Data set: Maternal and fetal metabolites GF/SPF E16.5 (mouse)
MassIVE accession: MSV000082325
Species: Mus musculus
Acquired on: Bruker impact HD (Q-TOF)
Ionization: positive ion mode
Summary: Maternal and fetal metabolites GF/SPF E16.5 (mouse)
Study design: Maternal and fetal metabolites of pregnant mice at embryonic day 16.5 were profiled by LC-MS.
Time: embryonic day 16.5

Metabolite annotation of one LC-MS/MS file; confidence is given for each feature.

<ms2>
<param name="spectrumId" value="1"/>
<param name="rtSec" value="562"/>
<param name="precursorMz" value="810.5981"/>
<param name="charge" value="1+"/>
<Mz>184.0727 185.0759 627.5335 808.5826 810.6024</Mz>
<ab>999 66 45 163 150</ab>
<ion>"C5H15NO4P+" "" "C41H71O4+" "" "C46H85NO8P+ (precursor)"</ion>
</ms2>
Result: Fragments are those of a phosphatidylcholine. Mass fits PC 38:4, C46H84NO8P, as [M+H]+.

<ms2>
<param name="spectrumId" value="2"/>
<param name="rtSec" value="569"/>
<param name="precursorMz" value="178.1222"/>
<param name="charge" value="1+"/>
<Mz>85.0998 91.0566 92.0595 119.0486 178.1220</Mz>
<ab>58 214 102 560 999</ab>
<ion>"C6H13+ (C5H3NO lost)" "" "" "C8H7O+ (C3H9N lost)" "C11H16NO+ (precursor)"</ion>
</ms2>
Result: Ion formula C11H16NO+; adduct and structure open. (p = 0.99)

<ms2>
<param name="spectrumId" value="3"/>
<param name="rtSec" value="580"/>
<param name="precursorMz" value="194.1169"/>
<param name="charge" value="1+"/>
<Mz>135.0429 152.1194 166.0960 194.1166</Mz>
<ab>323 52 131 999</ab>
<ion>"C8H7O2+ (C3H9N lost)" "" "" "C11H16NO2+ (precursor)"</ion>
</ms2>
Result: Ion formula C11H16NO2+; adduct and structure open. (p = 0.92)

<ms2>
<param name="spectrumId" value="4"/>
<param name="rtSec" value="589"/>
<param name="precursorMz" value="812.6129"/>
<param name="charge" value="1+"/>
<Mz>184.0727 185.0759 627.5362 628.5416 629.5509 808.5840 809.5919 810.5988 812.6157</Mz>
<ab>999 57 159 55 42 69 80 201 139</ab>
<ion>"C5H15NO4P+" "" "" "" "" "" "" "" "C46H87NO8P+ (precursor)"</ion>
</ms2>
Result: Likely formula C46H86NO8P ([M+H]+, ion C46H87NO8P+). Likely class: Glycerophospholipids. (p = 0.97)

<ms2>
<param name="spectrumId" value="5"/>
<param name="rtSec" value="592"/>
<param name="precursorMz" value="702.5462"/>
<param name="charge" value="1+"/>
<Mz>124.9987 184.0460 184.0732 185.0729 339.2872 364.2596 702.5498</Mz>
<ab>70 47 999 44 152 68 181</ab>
<ion>"C2H6O4P+" "" "C5H15NO4P+" "" "C21H39O3+" "" ""</ion>
</ms2>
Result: Ion formula C39H77NO7P+; adduct and structure open. Likely class: Glycerophospholipids. (p = 0.96)

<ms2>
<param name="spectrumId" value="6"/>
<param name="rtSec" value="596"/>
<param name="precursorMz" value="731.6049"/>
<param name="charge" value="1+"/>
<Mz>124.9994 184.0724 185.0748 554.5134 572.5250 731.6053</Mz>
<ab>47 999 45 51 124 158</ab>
<ion>"C2H6O4P+" "C5H15NO4P+" "" "" "" "C41H84N2O6P+ (precursor)"</ion>
</ms2>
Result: Level 3: SM 36:1;O2 | C41H83N2O6P | [M+H]+.

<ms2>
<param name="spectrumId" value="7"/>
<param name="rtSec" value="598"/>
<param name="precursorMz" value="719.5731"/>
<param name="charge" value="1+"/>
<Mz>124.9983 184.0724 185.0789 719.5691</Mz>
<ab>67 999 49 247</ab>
<ion>"" "C5H15NO4P+" "C9H13O4+" "C39H80N2O7P+ (precursor)"</ion>
</ms2>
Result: Likely formula C39H79N2O7P ([M+H]+, ion C39H80N2O7P+). (p = 0.91)

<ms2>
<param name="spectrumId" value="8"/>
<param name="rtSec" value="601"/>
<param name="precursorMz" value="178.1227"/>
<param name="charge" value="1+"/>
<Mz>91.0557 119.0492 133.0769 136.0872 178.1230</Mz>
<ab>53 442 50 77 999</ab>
<ion>"" "C8H7O+ (C3H9N lost)" "" "C9H12O+•" "C11H16NO+ (precursor)"</ion>
</ms2>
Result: Ion formula C11H16NO+; adduct and structure open. (p = 0.99)

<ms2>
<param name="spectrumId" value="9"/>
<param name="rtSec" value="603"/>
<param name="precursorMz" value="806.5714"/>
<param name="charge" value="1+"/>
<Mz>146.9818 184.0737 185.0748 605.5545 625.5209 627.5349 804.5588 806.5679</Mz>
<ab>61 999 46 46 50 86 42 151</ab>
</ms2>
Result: Likely formula C46H80NO8P ([M+H]+, ion C46H81NO8P+). Likely class: Glycerophospholipids. (p = 0.91)

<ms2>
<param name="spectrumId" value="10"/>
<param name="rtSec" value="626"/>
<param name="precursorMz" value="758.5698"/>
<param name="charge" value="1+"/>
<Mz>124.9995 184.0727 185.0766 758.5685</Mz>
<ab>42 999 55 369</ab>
<ion>"C2H6O4P+" "C5H15NO4P+" "" "C42H81NO8P+ (precursor)"</ion>
</ms2>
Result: phosphatidylcholine; PC 34:2; C42H80NO8P; [M+H]+.

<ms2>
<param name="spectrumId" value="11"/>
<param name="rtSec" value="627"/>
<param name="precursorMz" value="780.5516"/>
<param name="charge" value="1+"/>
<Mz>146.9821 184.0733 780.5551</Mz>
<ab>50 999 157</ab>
<ion>"C2H5NaO4P+" "" "C42H80NNaO8P+ (precursor)"</ion>
</ms2>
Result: Ion formula C42H80NNaO8P+; adduct and structure open. Likely class: Glycerophospholipids. This ion alone may not settle the call. (p = 0.98)

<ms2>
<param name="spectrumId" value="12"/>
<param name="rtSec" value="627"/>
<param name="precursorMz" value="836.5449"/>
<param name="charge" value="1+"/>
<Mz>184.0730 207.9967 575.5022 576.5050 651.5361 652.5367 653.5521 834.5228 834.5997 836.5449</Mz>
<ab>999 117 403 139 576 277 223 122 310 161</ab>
<ion>"C5H15NO4P+" "" "C37H67O4+" "" "" "" "C43H73O4+" "" "" "C46H79NO10P+ (precursor)"</ion>
</ms2>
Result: Likely formula C46H78NO10P ([M+H]+, ion C46H79NO10P+). Likely class: Glycerophospholipids. (p = 0.95)

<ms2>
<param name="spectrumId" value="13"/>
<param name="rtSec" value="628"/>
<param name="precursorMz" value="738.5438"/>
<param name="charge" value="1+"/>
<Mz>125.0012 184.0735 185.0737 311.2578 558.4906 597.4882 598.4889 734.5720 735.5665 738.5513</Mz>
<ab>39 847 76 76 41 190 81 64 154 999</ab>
<ion>"" "" "" "C19H35O3+" "" "C39H65O4+" "" "" "" ""</ion>
</ms2>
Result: Level 3: PC O-34:5 | C42H76NO7P | [M+H]+.

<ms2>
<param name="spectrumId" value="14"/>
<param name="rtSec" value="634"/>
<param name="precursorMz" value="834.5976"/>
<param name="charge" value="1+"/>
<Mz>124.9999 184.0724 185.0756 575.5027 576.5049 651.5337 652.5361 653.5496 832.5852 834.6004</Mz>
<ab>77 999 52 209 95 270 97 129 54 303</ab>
<ion>"C2H6O4P+" "C5H15NO4P+" "" "C37H67O4+" "" "" "" "" "" "C48H85NO8P+ (precursor)"</ion>
</ms2>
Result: Lipid PC 40:6 (C48H84NO8P, [M+H]+); chains and positions are not fixed. (p = 0.93)

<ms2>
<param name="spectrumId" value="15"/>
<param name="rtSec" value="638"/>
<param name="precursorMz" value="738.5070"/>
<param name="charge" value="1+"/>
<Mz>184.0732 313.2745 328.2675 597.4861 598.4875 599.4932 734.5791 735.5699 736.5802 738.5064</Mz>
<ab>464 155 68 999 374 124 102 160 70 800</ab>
<ion>"C5H15NO4P+" "" "" "C39H65O4+" "" "" "" "" "" "C41H73NO8P+ (precursor)"</ion>
</ms2>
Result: Ion formula C41H73NO8P+; adduct and structure open. Likely class: Glycerophospholipids. (p = 0.99)

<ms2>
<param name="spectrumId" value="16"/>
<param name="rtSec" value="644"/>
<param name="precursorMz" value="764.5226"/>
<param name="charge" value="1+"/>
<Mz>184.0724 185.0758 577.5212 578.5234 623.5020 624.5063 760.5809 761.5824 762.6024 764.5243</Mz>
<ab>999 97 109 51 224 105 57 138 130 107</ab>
<ion>"C5H15NO4P+" "" "" "" "C41H67O4+" "" "" "" "" "C43H75NO8P+ (precursor)"</ion>
</ms2>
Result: Ion formula C43H75NO8P+; adduct and structure open. Likely class: Glycerophospholipids. (p = 0.99)

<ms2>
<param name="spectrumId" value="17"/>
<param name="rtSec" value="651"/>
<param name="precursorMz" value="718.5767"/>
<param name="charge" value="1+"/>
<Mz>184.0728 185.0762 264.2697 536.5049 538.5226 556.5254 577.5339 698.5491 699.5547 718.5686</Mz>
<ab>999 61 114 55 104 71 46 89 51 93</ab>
<ion>"C5H15NO4P+" "" "" "" "" "C34H70NO4+" "" "" "" ""</ion>
</ms2>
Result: [M+H]+ of PC O-32:1, C40H80NO7P (rule-based lipid annotation).

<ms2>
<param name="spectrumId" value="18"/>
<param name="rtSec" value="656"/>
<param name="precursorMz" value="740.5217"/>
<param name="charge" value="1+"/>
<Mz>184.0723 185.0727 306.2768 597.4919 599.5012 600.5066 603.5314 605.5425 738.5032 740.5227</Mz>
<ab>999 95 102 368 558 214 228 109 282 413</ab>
<ion>"C5H15NO4P+" "" "C20H36NO+" "" "C39H67O4+" "" "C39H71O4+" "" "" "C41H75NO8P+ (precursor)"</ion>
</ms2>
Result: Ion formula C41H75NO8P+; adduct and structure open. Likely class: Glycerophospholipids. (p = 0.95)

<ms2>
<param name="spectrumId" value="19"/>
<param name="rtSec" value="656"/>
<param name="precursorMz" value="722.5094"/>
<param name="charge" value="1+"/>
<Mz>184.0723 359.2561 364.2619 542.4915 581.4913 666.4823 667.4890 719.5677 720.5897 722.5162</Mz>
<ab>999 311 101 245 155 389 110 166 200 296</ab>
<ion>"C5H15NO4P+" "C23H35O3+" "" "C36H64NO2+" "C39H65O3+" "C38H69NO6P+ (C3H4O lost)" "C38H70NO6P+•" "" "" "C41H73NO7P+ (precursor)"</ion>
</ms2>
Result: Ion formula C41H73NO7P+; adduct and structure open. Likely class: Glycerophospholipids. (p = 0.99)

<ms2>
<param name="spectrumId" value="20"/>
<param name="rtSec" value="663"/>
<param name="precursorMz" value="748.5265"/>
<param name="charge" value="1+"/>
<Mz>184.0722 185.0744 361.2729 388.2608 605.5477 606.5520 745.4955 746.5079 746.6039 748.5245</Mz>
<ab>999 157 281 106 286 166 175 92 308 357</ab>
<ion>"C5H15NO4P+" "" "C23H37O3+" "" "C39H73O4+" "" "" "" "" "C43H75NO7P+ (precursor)"</ion>
</ms2>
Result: Ion formula C43H75NO7P+; adduct and structure open. Likely class: Glycerophospholipids. (p = 0.95)

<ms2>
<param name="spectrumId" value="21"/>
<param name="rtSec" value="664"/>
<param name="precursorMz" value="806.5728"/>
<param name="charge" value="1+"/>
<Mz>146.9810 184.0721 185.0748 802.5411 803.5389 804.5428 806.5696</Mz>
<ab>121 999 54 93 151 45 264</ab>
<ion>"" "C5H15NO4P+" "" "" "" "" "C46H81NO8P+ (precursor)"</ion>
</ms2>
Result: Likely formula C46H80NO8P ([M+H]+, ion C46H81NO8P+). Likely class: Glycerophospholipids. (p = 0.96)

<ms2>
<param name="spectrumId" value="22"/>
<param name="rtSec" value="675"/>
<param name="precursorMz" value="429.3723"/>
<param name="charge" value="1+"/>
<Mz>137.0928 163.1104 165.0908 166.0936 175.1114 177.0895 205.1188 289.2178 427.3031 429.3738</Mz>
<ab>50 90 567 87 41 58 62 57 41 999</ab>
<ion>"" "C11H15O+" "C10H13O2+" "" "C12H15O+" "C11H13O2+" "" "" "" "C29H49O2+ (precursor)"</ion>
</ms2>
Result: Ion formula C29H49O2+; adduct and structure open. (p = 0.99)

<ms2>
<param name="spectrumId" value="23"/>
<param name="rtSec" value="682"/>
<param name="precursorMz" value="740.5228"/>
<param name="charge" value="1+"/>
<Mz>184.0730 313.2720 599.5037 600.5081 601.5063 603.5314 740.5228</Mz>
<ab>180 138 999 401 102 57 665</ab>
<ion>"C5H15NO4P+" "C19H37O3+" "C39H67O4+" "" "" "C39H71O4+" "C41H75NO8P+ (precursor)"</ion>
</ms2>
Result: Ion formula C41H75NO8P+; adduct and structure open. Likely class: Glycerophospholipids. (p = 1.00)

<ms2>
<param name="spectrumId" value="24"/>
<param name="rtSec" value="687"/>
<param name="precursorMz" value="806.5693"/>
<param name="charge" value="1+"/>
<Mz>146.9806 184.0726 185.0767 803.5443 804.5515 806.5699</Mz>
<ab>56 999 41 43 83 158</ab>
<ion>"" "C5H15NO4P+" "" "" "" "C46H81NO8P+ (precursor)"</ion>
</ms2>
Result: Likely formula C46H80NO8P ([M+H]+, ion C46H81NO8P+). Likely class: Glycerophospholipids. (p = 0.93)

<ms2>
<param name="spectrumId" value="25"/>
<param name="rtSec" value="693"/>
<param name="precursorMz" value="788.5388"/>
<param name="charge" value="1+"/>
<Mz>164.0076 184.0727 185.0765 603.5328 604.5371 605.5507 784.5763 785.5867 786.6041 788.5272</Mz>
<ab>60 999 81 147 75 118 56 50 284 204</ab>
<ion>"" "C5H15NO4P+" "" "C39H71O4+" "C35H75NO4P+" "C39H73O4+" "" "" "" ""</ion>
</ms2>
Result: Likely formula C42H78NO10P ([M+H]+, ion C42H79NO10P+). Likely class: Glycerophospholipids. (p = 0.95)

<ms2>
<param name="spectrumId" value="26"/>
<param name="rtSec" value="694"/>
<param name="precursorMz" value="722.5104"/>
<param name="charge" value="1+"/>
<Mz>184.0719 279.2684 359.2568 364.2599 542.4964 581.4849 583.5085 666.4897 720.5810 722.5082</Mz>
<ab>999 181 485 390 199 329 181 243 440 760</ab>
<ion>"C5H15NO4P+" "C19H35O+" "C23H35O3+" "" "" "" "C39H67O3+" "" "" "C41H73NO7P+ (precursor)"</ion>
</ms2>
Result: Ion formula C41H73NO7P+; adduct and structure open. Likely class: Glycerophospholipids. (p = 0.99)

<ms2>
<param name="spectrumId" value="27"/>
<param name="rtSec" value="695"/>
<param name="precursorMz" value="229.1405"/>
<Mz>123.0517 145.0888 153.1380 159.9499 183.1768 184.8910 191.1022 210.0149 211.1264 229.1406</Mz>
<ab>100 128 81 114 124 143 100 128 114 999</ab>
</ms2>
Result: No confident match or formula.

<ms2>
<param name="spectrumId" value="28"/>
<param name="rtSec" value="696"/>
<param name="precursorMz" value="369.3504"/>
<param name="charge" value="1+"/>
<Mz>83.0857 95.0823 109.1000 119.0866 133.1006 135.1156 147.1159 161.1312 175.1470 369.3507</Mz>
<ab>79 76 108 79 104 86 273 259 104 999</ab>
<ion>"C6H11+" "" "C8H13+" "" "C10H13+" "C10H15+" "C11H15+" "C12H17+" "C13H19+" "C27H45+ (precursor)"</ion>
</ms2>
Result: Ion formula C27H45+; adduct and structure open. Likely class: Steroids and steroid derivatives. (p = 1.00)

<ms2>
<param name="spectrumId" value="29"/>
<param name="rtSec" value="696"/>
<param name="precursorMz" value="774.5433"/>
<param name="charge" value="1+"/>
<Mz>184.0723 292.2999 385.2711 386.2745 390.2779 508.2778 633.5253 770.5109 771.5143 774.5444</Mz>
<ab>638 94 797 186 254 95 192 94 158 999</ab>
<ion>"C5H15NO4P+" "C20H38N+" "" "" "" "C27H43NO6P+" "C43H69O3+" "" "" "C45H77NO7P+ (precursor)"</ion>
</ms2>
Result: Ion formula C45H77NO7P+; adduct and structure open. Likely class: Glycerophospholipids. (p = 1.00)

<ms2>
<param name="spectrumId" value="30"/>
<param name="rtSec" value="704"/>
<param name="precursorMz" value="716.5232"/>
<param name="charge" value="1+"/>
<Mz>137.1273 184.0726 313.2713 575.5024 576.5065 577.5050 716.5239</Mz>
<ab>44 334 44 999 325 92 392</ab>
<ion>"" "C5H15NO4P+" "C19H37O3+" "C37H67O4+" "" "" "C39H75NO8P+ (precursor)"</ion>
</ms2>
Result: Ion formula C39H75NO8P+; adduct and structure open. Likely class: Glycerophospholipids. (p = 1.00)
